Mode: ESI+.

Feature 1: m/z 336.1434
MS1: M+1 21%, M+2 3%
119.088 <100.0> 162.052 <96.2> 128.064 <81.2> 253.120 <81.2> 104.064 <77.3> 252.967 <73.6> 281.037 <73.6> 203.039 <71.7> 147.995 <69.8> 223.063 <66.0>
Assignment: Unassigned. RT 3.5 min. Collision energy 15.

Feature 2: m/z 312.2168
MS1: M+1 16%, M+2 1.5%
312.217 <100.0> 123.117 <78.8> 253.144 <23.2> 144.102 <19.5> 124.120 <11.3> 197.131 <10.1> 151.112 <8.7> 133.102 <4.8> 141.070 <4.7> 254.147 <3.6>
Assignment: Composition C17H30NO4+; not identified further. Estimated probability 0.93. RT 6.1 min. Collision energy 15.
Peak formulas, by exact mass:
  m/z 123.117 C9H15+
  m/z 133.102 C10H13+
  m/z 141.070 C11H9+
  m/z 144.102 C7H14NO2+
  m/z 151.112 C10H15O+
  m/z 197.131 C15H17+
  m/z 253.144 C14H21O4+
  m/z 312.217 C17H30NO4+ precursor
Candidates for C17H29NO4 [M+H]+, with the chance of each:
  CC(C)=CCCC(C)=CC(=O)OC(CC(=O)[O-])C[N+](C)(C)C, p=23%
  none of these, p=77%

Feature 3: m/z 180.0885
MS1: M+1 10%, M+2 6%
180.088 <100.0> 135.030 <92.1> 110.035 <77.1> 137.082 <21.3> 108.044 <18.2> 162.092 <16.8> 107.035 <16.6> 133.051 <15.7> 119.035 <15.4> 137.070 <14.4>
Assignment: C7H10N5O+; most likely C7H9N5O as [M+H]+. No structure assigned. Estimated probability 0.82. RT 1.7 min. Collision energy 15.
Peak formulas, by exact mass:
  m/z 107.035 C4H3N4+
  m/z 110.035 C4H4N3O+
  m/z 119.035 C5H3N4+
  m/z 133.051 C6H5N4+
  m/z 135.030 C5H3N4O+
  m/z 137.082 C6H9N4+
  m/z 180.088 C7H10N5O+ precursor
Candidates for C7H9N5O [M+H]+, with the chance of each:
  CN(C)c1nc2nc[nH]c2c(=O)[nH]1, p=19%
  6-(dimethylamino)-3,7-dihydropurin-2-one, CN(C)c1nc(=O)[nH]c2nc[nH]c12, p=6%
  N2-Ethyl-guanine, CCNc1nc2nc[nH]c2c(=O)[nH]1, p=5%
  none of these, p=70%

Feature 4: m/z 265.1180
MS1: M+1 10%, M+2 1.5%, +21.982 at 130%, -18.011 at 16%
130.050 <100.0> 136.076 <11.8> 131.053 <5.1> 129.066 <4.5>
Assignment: C13H16N2O4, seen as [M+H]+; assigned to Phenylacetylglutamine, NC(=O)CCC(NC(=O)Cc1ccccc1)C(=O)O. Likely class: Carboxylic acids and derivatives. Estimated probability 0.94. RT 2.3 min. Collision energy 15.
Peak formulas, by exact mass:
  m/z 129.066 C5H9N2O2+
  m/z 130.050 C5H8NO3+ (*C(CCC(N)=O)C(=O)O)
  m/z 136.076 C8H10NO+ (*NC(=O)Cc1ccccc1)
Candidates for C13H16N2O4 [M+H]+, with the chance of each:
  Phenylacetylglutamine, NC(=O)CCC(NC(=O)Cc1ccccc1)C(=O)O, p=94%
  none of these, p=6%

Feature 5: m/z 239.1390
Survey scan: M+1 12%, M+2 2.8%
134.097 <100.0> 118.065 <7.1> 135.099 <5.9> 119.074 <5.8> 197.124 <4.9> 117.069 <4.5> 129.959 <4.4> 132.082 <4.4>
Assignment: C12H19N2O3+; most likely C12H18N2O3 as [M+H]+. No structure assigned. Estimated probability 0.91. RT 3.4 min. Collision energy 15.
Peak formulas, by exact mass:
  m/z 117.069 C9H9+
  m/z 118.065 C8H8N+
  m/z 132.082 C9H10N+
  m/z 134.097 C9H12N+
Candidates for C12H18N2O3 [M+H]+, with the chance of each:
  CC(=O)NC(CCCCn1cccc1)C(=O)O (in silico), p=21%
  none of these, p=79%

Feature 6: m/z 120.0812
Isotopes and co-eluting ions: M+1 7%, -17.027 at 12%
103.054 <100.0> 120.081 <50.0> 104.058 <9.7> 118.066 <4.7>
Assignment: Composition C8H10N+; not identified further. Estimated probability 1.00. RT 1.8 min. Collision energy 15.
Peak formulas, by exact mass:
  m/z 103.054 C8H7+
  m/z 120.081 C8H10N+ precursor

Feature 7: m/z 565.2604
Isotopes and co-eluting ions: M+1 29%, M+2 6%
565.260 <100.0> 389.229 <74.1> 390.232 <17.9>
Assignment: C27H42NaO11+; most likely C27H42O11 as [M+Na]+. No structure assigned. Likely class: Steroids and steroid derivatives. Estimated probability 0.99. RT 6.2 min. Collision energy 15.
Peak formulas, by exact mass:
  m/z 389.229 C21H34NaO5+
  m/z 565.260 C27H42NaO11+ precursor
Candidates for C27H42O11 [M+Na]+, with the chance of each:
  Cortolone-3-glucuronide, CC12CC(OC3OC(C(=O)O)C(O)C(O)C3O)CCC1CCC1C2C(=O)CC2(C)C1CCC2(O)C(O)CO, p=21%
  CC12CCC(O)CC1CCC1C2C(O)CC2(C)C1CCC2(O)C(=O)COC1OC(C(=O)O)C(O)C(O)C1O, p=11%
  CC12CCC(OC3OC(C(=O)O)C(O)C(O)C3O)CC1CCC1C2C(O)CC2(C)C1CCC2(O)C(=O)CO, p=8%
  CC12CC(=O)C(OC3OC(C(=O)O)C(O)C(O)C3O)CC1CCC1C2C(O)CC2(C)C1CCC2(O)CCO, p=5%
  none of these, p=55%

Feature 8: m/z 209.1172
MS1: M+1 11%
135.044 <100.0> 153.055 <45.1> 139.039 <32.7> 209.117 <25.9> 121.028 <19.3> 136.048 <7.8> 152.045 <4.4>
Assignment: Composition C12H17O3+; not identified further. Estimated probability 1.00. RT 7.6 min. Collision energy 15.
Peak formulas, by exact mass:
  m/z 121.028 C7H5O2+
  m/z 135.044 C8H7O2+
  m/z 139.039 C7H7O3+
  m/z 153.055 C8H9O3+
  m/z 209.117 C12H17O3+ precursor

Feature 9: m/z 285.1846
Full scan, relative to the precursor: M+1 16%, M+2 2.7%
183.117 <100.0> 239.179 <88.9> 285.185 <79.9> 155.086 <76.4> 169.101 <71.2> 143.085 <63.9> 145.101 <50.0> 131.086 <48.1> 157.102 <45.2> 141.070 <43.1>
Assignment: Composition C19H25O2+; not identified further. Estimated probability 1.00. RT 4.6 min. Collision energy 15.
Peak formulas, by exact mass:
  m/z 131.086 C10H11+
  m/z 141.070 C11H9+
  m/z 143.085 C11H11+
  m/z 145.101 C11H13+
  m/z 155.086 C12H11+
  m/z 157.102 C12H13+
  m/z 169.101 C13H13+
  m/z 183.117 C14H15+
  m/z 239.179 C18H23+
  m/z 285.185 C19H25O2+ precursor

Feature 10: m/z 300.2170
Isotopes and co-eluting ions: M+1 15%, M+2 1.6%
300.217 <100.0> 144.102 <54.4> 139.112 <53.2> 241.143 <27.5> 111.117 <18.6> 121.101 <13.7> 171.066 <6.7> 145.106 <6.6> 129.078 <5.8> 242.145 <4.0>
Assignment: Composition C16H30NO4+; not identified further. Likely class: Fatty Acyls. Estimated probability 1.00. RT 6.2 min. Collision energy 15.
Peak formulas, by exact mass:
  m/z 111.117 C8H15+
  m/z 121.101 C9H13+
  m/z 139.112 C9H15O+
  m/z 144.102 C7H14NO2+
  m/z 171.066 C8H11O4+
  m/z 241.143 C13H21O4+
  m/z 300.217 C16H30NO4+ precursor

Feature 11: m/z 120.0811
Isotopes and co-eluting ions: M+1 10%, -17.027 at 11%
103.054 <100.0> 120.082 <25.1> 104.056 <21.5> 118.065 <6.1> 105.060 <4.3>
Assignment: Composition C8H10N+; not identified further. Estimated probability 1.00. RT 1.5 min. Collision energy 15.
Peak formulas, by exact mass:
  m/z 103.054 C8H7+
  m/z 120.082 C8H10N+ precursor

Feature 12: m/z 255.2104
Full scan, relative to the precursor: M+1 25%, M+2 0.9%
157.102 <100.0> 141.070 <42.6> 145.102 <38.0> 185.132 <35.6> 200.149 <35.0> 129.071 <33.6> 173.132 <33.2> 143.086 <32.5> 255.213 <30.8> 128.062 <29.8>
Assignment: Composition C19H27+; not identified further. Another ion of the same compound would help confirm this. Estimated probability 0.93. RT 8.0 min. Collision energy 15.
Peak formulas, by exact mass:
  m/z 129.071 C10H9+
  m/z 141.070 C11H9+
  m/z 143.086 C11H11+
  m/z 145.102 C11H13+
  m/z 157.102 C12H13+
  m/z 173.132 C13H17+
  m/z 185.132 C14H17+
  m/z 255.213 C19H27+ precursor

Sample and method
Instrument: Waters SYNAPT G2-S
